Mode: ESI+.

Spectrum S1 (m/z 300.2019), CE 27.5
w (≤ 15 %) | 76.0631 / 81.0705 [C6H9+] / 95.0863 [C7H11+] / 97.0061 / 97.0088 / 104.0709 / 109.1016 [C8H13+ loss of C4H17NO7] / 149.0963 [C10H13O+ loss of C2H17NO6] / 164.9207 / 195.1230 [C8H19O5+ loss of C4H11NO2]
m (15–50 %) | 58.0660 / 140.1437 / 149.1175 [C7H17O3+ loss of C5H13NO4] / 177.1123 / 283.1760 [C12H27O7+ loss of NH3] / 283.2638
s (> 50 %) | 89.0604 [C4H9O2+] / 133.0862 [C6H13O3+ loss of C6H17NO4]
Annotation?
Ion formula C12H30NO7+; adduct and structure open. Class: Organooxygen compounds. Confidence 1.00. RT 1.1 min.

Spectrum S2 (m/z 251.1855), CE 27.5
w (≤ 15 %) | 57.0344 [C3H5O+ loss of C9H22O4] / 57.0708 [C4H9+ loss of C8H18O5] / 82.9456 / 83.0862 [C6H11+ loss of C6H16O5] / 87.0446 [C4H7O2+ loss of C8H20O3] / 95.0497 [C6H7O+ loss of C6H20O4] / 123.0808 [C8H11O+ loss of C4H16O4] / 130.0866 / 133.0863 [C6H13O3+ loss of C6H14O2] / 153.0700 / 177.1277
m (15–50 %) | 80.9486 / 89.0603 [C4H9O2+ loss of C8H18O3] / 101.0967 [C6H13O+ loss of C6H14O4] / 117.0914 [C6H13O2+ loss of C6H14O3] / 159.0420
s (> 50 %) | 59.0500 [C3H7O+ loss of C9H20O4] / 98.9848
Which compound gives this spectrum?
Likely formula C12H26O5 ([M+H]+, ion C12H27O5+). Class: Organooxygen compounds. Confidence 0.96. RT 1.0 min.
Structure candidates for C12H26O5 [M+H]+, most likely first: 0.31 Tetrapropylene glycol, CC(O)COC(C)COC(C)COC(C)CO | 0.06 1-[2-[2-(2-hydroxypropoxy)propoxy]propoxy]propan-2-ol, CC(O)COCC(C)OCC(C)OCC(C)O | 0.05 3-[3-[3-(3-hydroxypropoxy)propoxy]propoxy]propan-1-ol, OCCCOCCCOCCCOCCCO | 0.03 CC(O)COC(C)COCC(C)OCC(C)O | 0.55 none of these

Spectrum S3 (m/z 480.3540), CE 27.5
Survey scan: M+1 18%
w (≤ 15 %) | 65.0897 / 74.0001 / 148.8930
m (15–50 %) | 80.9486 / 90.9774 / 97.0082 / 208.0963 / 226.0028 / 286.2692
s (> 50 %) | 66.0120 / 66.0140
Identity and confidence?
Unassigned. RT 0.7 min.

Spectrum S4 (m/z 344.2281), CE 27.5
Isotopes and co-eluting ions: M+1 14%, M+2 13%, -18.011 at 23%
w (≤ 15 %) | 73.0293 [C3H5O2+] / 80.9484 / 82.9455 / 87.0447 [C4H7O2+] / 90.9775 / 97.0067 / 107.0708 [C4H11O3+ (piece *OCCOCCO)] / 130.0864 / 131.0704 [C6H11O3+] / 149.1175 [C7H17O3+ loss of C7H17NO5] / 154.9697 / 239.1492 [C10H23O6+ (piece *OCCOCCOCCOCCOCCO)] / 327.0785 / 327.2020 [C14H31O8+ loss of NH3] / 341.3753
m (15–50 %) | 177.1124 [C8H17O4+ (piece *CCOCCOCCOCCO)]
s (> 50 %) | 89.0603 [C4H9O2+ (piece *CCOCCO)] / 133.0862 [C6H13O3+ (piece *CCOCCOCCO)]
Annotation?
[M+NH4]+ of C14H30O8: heptaethylene glycol, OCCOCCOCCOCCOCCOCCOCCO. Class: Organooxygen compounds. Confidence 0.92. RT 1.0 min.
Structure candidates for C14H30O8 [M+NH4]+, most likely first: 0.92 heptaethylene glycol, OCCOCCOCCOCCOCCOCCOCCO | 0.08 none of these

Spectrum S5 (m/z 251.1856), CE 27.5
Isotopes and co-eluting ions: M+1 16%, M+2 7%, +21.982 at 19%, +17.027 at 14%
w (≤ 15 %) | 57.0344 [C3H5O+ loss of C9H22O4] / 57.0708 [C4H9+ loss of C8H18O5] / 75.0448 / 80.9486 / 83.0862 [C6H11+ loss of C6H16O5] / 89.0603 [C4H9O2+ loss of C8H18O3] / 95.0497 / 97.0079 / 119.1071 / 149.0238 / 153.0702 / 159.0422 / 233.1541 / 233.1908
m (15–50 %) | 98.9847 / 101.0966 [C6H13O+ loss of C6H14O4] / 117.0914 [C6H13O2+ loss of C6H14O3]
s (> 50 %) | 59.0500 [C3H7O+ loss of C9H20O4]
Which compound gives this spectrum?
Likely formula C12H26O5 ([M+H]+, ion C12H27O5+). Class: Organooxygen compounds. Confidence 0.97. RT 0.6 min.
Structure candidates for C12H26O5 [M+H]+, most likely first: 0.31 Tetrapropylene glycol, CC(O)COC(C)COC(C)COC(C)CO | 0.06 1-[2-[2-(2-hydroxypropoxy)propoxy]propoxy]propan-2-ol, CC(O)COCC(C)OCC(C)OCC(C)O | 0.05 3-[3-[3-(3-hydroxypropoxy)propoxy]propoxy]propan-1-ol, OCCCOCCCOCCCOCCCO | 0.03 CC(O)COC(C)COCC(C)OCC(C)O | 0.55 none of these

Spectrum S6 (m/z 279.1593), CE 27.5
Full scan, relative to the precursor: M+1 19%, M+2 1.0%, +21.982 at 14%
w (≤ 15 %) | 80.9485 / 87.0447 / 101.0603 / 167.0341 [C8H7O4+ loss of C8H16] / 219.0574
m (15–50 %) | 57.0708 [C4H9+] / 191.0706 [C11H11O3+ loss of C5H12O] / 209.0812 [C11H13O4+ loss of C5H10]
s (> 50 %) | 149.0236 [C8H5O3+ loss of C8H18O]
What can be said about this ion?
Likely formula C16H22O4 ([M+H]+, ion C16H23O4+). Class: Benzene and substituted derivatives. Confidence 0.96. RT 1.1 min.
Structure candidates for C16H22O4 [M+H]+, most likely first: 0.06 2-O-pentan-2-yl 1-O-propyl benzene-1,2-dicarboxylate, CCCOC(=O)c1ccccc1C(=O)OC(C)CCC | 0.04 Dibutyl phthalate, CCCCOC(=O)c1ccccc1C(=O)OCCCC | 0.03 Diisobutyl phthalate, CC(C)COC(=O)c1ccccc1C(=O)OCC(C)C | 0.87 none of these

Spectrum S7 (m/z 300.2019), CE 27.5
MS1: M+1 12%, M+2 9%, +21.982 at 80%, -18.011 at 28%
w (≤ 15 %) | 58.0660 / 69.0706 / 87.0447 / 107.0708 [C4H11O3+ (piece *OCCOCCO)] / 114.0551 / 140.1437 / 144.0659 / 149.1175 [C7H17O3+ loss of C5H13NO4] / 159.0827 / 164.9209 / 195.1232 [C8H19O5+ (piece *OCCOCCOCCOCCO)] / 218.1391 [C10H20NO4+ loss of C2H10O3] / 239.1495 [C10H23O6+ (piece *OCCOCCOCCOCCOCCO)] / 283.2643
m (15–50 %) | 177.1125 / 283.1757 [C12H27O7+ loss of NH3]
s (> 50 %) | 89.0604 [C4H9O2+ (piece *CCOCCO)] / 133.0863 [C6H13O3+ (piece *CCOCCOCCO)]
What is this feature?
[M+NH4]+ of C12H26O7: Hexaethylene glycol, OCCOCCOCCOCCOCCOCCO. Class: Organooxygen compounds. Confidence 0.91. RT 0.9 min.
Structure candidates for C12H26O7 [M+NH4]+, most likely first: 0.91 Hexaethylene glycol, OCCOCCOCCOCCOCCOCCO | 0.09 none of these

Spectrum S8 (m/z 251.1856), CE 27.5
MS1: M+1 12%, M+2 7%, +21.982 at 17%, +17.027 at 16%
w (≤ 15 %) | 57.0344 [C3H5O+ loss of C9H22O4] / 57.0707 / 75.0448 / 83.0863 / 89.0605 [C4H9O2+ loss of C8H18O3] / 95.0499 / 97.0074 / 119.1071 [C6H15O2+ loss of C6H12O3] / 149.0236 / 153.0700 / 159.0420 / 177.1279 / 177.1487 / 233.1535
m (15–50 %) | 98.9848 / 101.0967 [C6H13O+ loss of C6H14O4] / 117.0915 [C6H13O2+ loss of C6H14O3]
s (> 50 %) | 59.0500 [C3H7O+ loss of C9H20O4]
What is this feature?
Likely formula C12H26O5 ([M+H]+, ion C12H27O5+). Class: Organooxygen compounds. Confidence 0.97. RT 0.2 min.
Structure candidates for C12H26O5 [M+H]+, most likely first: 0.31 Tetrapropylene glycol, CC(O)COC(C)COC(C)COC(C)CO | 0.06 1-[2-[2-(2-hydroxypropoxy)propoxy]propoxy]propan-2-ol, CC(O)COCC(C)OCC(C)OCC(C)O | 0.05 3-[3-[3-(3-hydroxypropoxy)propoxy]propoxy]propan-1-ol, OCCCOCCCOCCCOCCCO | 0.03 CC(O)COC(C)COCC(C)OCC(C)O | 0.55 none of these

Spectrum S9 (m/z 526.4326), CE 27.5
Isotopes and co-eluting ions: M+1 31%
w (≤ 15 %) | 130.0863 / 149.1175 [C7H17O3+] / 149.9449 / 180.8956 / 442.4814
m (15–50 %) | 97.0075 / 177.1127
s (> 50 %) | 89.0604 / 133.0862
What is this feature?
Likely formula C27H56O8 ([M+NH4]+, ion C27H60NO8+). Class: Organooxygen compounds. Confidence 0.92. RT 0.3 min.
Structure candidates for C27H56O8 [M+NH4]+, most likely first: 0.19 CCCCCCCCCCCCCOCCOCCOCCOCCOCCOCCOCCO | 0.10 CCCCCCCCCCCC(C)OCCOCCOCCOCCOCCOCCOCCO (in silico) | 0.71 none of these

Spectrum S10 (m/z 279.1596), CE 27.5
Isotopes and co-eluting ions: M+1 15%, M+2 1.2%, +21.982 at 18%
w (≤ 15 %) | 87.0447 [C4H7O2+ loss of C12H16O2] / 90.9773 / 97.0069 / 101.0602 / 164.9208 / 167.0343 [C8H7O4+ loss of C8H16]
m (15–50 %) | 57.0708 [C4H9+] / 80.9486 / 191.0707 [C11H11O3+ loss of C5H12O] / 209.0811 [C11H13O4+ loss of C5H10]
s (> 50 %) | 149.0236 [C8H5O3+ loss of C8H18O]
What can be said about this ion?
Likely formula C16H22O4 ([M+H]+, ion C16H23O4+). Class: Benzene and substituted derivatives. Confidence 0.95. RT 0.2 min.
Structure candidates for C16H22O4 [M+H]+, most likely first: 0.06 2-O-pentan-2-yl 1-O-propyl benzene-1,2-dicarboxylate, CCCOC(=O)c1ccccc1C(=O)OC(C)CCC | 0.04 Dibutyl phthalate, CCCCOC(=O)c1ccccc1C(=O)OCCCC | 0.03 Diisobutyl phthalate, CC(C)COC(=O)c1ccccc1C(=O)OCC(C)C | 0.87 none of these

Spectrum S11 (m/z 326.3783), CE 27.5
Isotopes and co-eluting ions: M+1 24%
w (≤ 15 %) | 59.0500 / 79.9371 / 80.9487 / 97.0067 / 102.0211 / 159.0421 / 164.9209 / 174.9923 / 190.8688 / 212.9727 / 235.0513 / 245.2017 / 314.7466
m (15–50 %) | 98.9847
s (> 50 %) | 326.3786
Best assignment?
Not annotated. RT 0.4 min.

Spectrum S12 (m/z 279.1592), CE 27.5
w (≤ 15 %) | 59.0500 [C3H7O+] / 87.0447 [C4H7O2+ loss of C12H16O2] / 90.9772 / 97.0080 / 101.0602 [C5H9O2+ loss of C11H14O2] / 117.0550 / 146.0815 / 164.9209 / 167.0341 [C8H7O4+ loss of C8H16] / 203.1111 / 219.0571 / 233.0813 / 279.1578 [C16H23O4+ (precursor)]
m (15–50 %) | 57.0708 [C4H9+] / 80.9486 / 191.0707 [C11H11O3+ loss of C5H12O] / 209.0812 [C11H13O4+ loss of C5H10]
s (> 50 %) | 149.0237 [C8H5O3+ loss of C8H18O]
What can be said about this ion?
Likely formula C16H22O4 ([M+H]+, ion C16H23O4+). Class: Benzene and substituted derivatives. Confidence 0.93. RT 0.9 min.
Structure candidates for C16H22O4 [M+H]+, most likely first: 0.05 2-O-pentan-2-yl 1-O-propyl benzene-1,2-dicarboxylate, CCCOC(=O)c1ccccc1C(=O)OC(C)CCC | 0.04 Dibutyl phthalate, CCCCOC(=O)c1ccccc1C(=O)OCCCC | 0.03 Diisobutyl phthalate, CC(C)COC(=O)c1ccccc1C(=O)OCC(C)C | 0.88 none of these

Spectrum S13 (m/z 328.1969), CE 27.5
w (≤ 15 %) | 59.0500 [C3H7O+] / 97.0056 / 97.0085 / 131.0707 [C6H11O3+ loss of C7H19NO5] / 149.1176 [C7H17O3+ loss of C6H13NO5] / 161.0812 [C7H13O4+ loss of C6H17NO4] / 177.1126 [C8H17O4+ loss of C5H13NO4] / 283.1761 [C12H27O7+ loss of CH3NO]
m (15–50 %) | 66.0667 / 73.0291 [C3H5O2+] / 87.0447 [C4H7O2+] / 89.0239 [C3H5O3+] / 98.9848 / 103.0758 [C5H11O2+] / 184.2066
s (> 50 %) | 89.0603 [C4H9O2+] / 117.0551 [C5H9O3+] / 133.0862 [C6H13O3+ loss of C7H17NO5]
Best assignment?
Likely formula C13H26O8 ([M+NH4]+, ion C13H30NO8+). Class: Carboxylic acids and derivatives. Confidence 0.94. RT 1.0 min.
Structure candidates for C13H26O8 [M+NH4]+, most likely first: 0.33 O=COCCOCCOCCOCCOCCOCCO | 0.06 CCOC(=O)OCCOCCOCCOCCOCCO (in silico) | 0.04 COC(=O)COCCOCCOCCOCCOCCO | 0.57 none of these

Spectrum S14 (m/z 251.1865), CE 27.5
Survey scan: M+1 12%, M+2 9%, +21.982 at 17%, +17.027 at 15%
w (≤ 15 %) | 57.0343 [C3H5O+ loss of C9H22O4] / 75.0449 / 80.9486 / 83.0862 [C6H11+ loss of C6H16O5] / 89.0603 [C4H9O2+ loss of C8H18O3] / 95.0498 / 97.0060 / 97.0087 / 137.0962 / 149.0237 / 153.0699 / 159.0419 / 233.0367 / 233.1905
m (15–50 %) | 98.9848 / 101.0967 [C6H13O+ loss of C6H14O4] / 117.0915 [C6H13O2+ loss of C6H14O3]
s (> 50 %) | 59.0500 [C3H7O+ loss of C9H20O4]
Identity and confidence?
Likely formula C12H26O5 ([M+H]+, ion C12H27O5+). Class: Organooxygen compounds. Confidence 0.98. RT 0.0 min.
Structure candidates for C12H26O5 [M+H]+, most likely first: 0.31 Tetrapropylene glycol, CC(O)COC(C)COC(C)COC(C)CO | 0.06 1-[2-[2-(2-hydroxypropoxy)propoxy]propoxy]propan-2-ol, CC(O)COCC(C)OCC(C)OCC(C)O | 0.05 3-[3-[3-(3-hydroxypropoxy)propoxy]propoxy]propan-1-ol, OCCCOCCCOCCCOCCCO | 0.03 CC(O)COC(C)COCC(C)OCC(C)O | 0.55 none of these

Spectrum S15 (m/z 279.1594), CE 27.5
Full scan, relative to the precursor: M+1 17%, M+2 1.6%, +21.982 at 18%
w (≤ 15 %) | 87.0448 [C4H7O2+ loss of C12H16O2] / 90.9772 / 97.0075 / 101.0602 [C5H9O2+ loss of C11H14O2] / 164.9208 / 167.0345 [C8H7O4+ loss of C8H16] / 191.0708 [C11H11O3+ loss of C5H12O] / 219.0573
m (15–50 %) | 57.0708 [C4H9+] / 80.9486 / 209.0812 [C11H13O4+ loss of C5H10]
s (> 50 %) | 149.0236 [C8H5O3+ loss of C8H18O]
What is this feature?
Likely formula C16H22O4 ([M+H]+, ion C16H23O4+). Class: Benzene and substituted derivatives. Confidence 0.94. RT 0.6 min.
Structure candidates for C16H22O4 [M+H]+, most likely first: 0.05 2-O-pentan-2-yl 1-O-propyl benzene-1,2-dicarboxylate, CCCOC(=O)c1ccccc1C(=O)OC(C)CCC | 0.04 Dibutyl phthalate, CCCCOC(=O)c1ccccc1C(=O)OCCCC | 0.03 Diisobutyl phthalate, CC(C)COC(=O)c1ccccc1C(=O)OCC(C)C | 0.88 none of these

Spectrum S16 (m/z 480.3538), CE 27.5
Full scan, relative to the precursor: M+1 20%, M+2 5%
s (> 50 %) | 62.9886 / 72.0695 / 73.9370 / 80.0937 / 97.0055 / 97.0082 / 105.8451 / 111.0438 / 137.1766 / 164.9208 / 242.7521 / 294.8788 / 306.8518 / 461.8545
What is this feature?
Unassigned. RT 0.5 min.

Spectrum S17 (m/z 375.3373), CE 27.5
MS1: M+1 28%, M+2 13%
w (≤ 15 %) | 58.0659 [C3H8N+] / 63.0921 / 80.9486 / 82.9456 / 164.9209 / 317.1774
m (15–50 %) | 97.0077 / 140.1437 [C9H18N+]
s (> 50 %) | 157.1702 [C9H21N2+] / 219.1747 [C15H23O+ loss of C9H20N2] / 375.3378 [C24H43N2O+ (precursor)]
What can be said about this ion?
Likely formula C24H42N2O ([M+H]+, ion C24H43N2O+). Class: Benzene and substituted derivatives. Confidence 0.98. RT 1.2 min.
Structure candidates for C24H42N2O [M+H]+, most likely first: 0.48 CC1(C)CC(NCc2cc(C(C)(C)C)c(O)c(C(C)(C)C)c2)CC(C)(C)N1 | 0.11 CC1(C)CC(NCc2cc(C(C)(C)C)cc(C(C)(C)C)c2O)CC(C)(C)N1 | 0.41 none of these

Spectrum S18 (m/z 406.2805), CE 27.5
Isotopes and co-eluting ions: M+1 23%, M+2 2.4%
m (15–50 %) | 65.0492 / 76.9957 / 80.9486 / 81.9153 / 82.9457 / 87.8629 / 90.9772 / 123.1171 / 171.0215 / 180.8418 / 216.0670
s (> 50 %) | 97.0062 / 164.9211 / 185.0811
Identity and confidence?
No annotation. RT 0.2 min.

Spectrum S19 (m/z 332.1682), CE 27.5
w (≤ 15 %) | 57.0707 [C4H9+] / 88.9280 / 97.0055 / 97.0082 / 144.8275 / 203.1283 [C10H19O4+ loss of C3H8NNaO3] / 223.0632 / 311.8433
m (15–50 %) | 80.9485 / 82.9455 / 98.9847 / 135.1171 [C10H15+ loss of C3H12NNaO7] / 159.0422 / 164.9208 / 200.0896 [C7H15NNaO4+ loss of C6H12O3] / 256.1157 [C10H19NNaO5+ loss of C3H8O2] / 332.1694 [C13H27NNaO7+ (precursor)]
s (> 50 %) | 286.1264 [C11H21NNaO6+ loss of C2H6O]
What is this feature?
Ion formula C13H27NNaO7+; adduct and structure open. Another ion of the same compound would help confirm this. Confidence 0.90. RT 1.0 min.

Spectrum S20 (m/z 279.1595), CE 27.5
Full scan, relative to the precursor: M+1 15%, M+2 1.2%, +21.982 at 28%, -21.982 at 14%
w (≤ 15 %) | 82.9455 / 87.0447 [C4H7O2+ loss of C12H16O2] / 90.9772 / 97.0075 / 101.0604 [C5H9O2+ loss of C11H14O2] / 167.0342 [C8H7O4+ loss of C8H16] / 191.0708 [C11H11O3+ loss of C5H12O] / 219.0570
m (15–50 %) | 57.0708 [C4H9+] / 80.9486 / 209.0812 [C11H13O4+ loss of C5H10]
s (> 50 %) | 149.0236 [C8H5O3+ loss of C8H18O]
Annotation?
Ion formula C16H23O4+; adduct and structure open. Class: Benzene and substituted derivatives. Confidence 1.00. RT 0.7 min.

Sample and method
Organism or sample type: Homo sapiens
Mass spectrometer: Thermo Q Exactive Orbitrap
This injection: extract: hexane phase; method: hexane phase; reversed phase C18; positive mode; strain: TERT-hWA; time: day 12; material: Adipocyte spheroids; treatment: adipogenic differentiation cocktail
Study: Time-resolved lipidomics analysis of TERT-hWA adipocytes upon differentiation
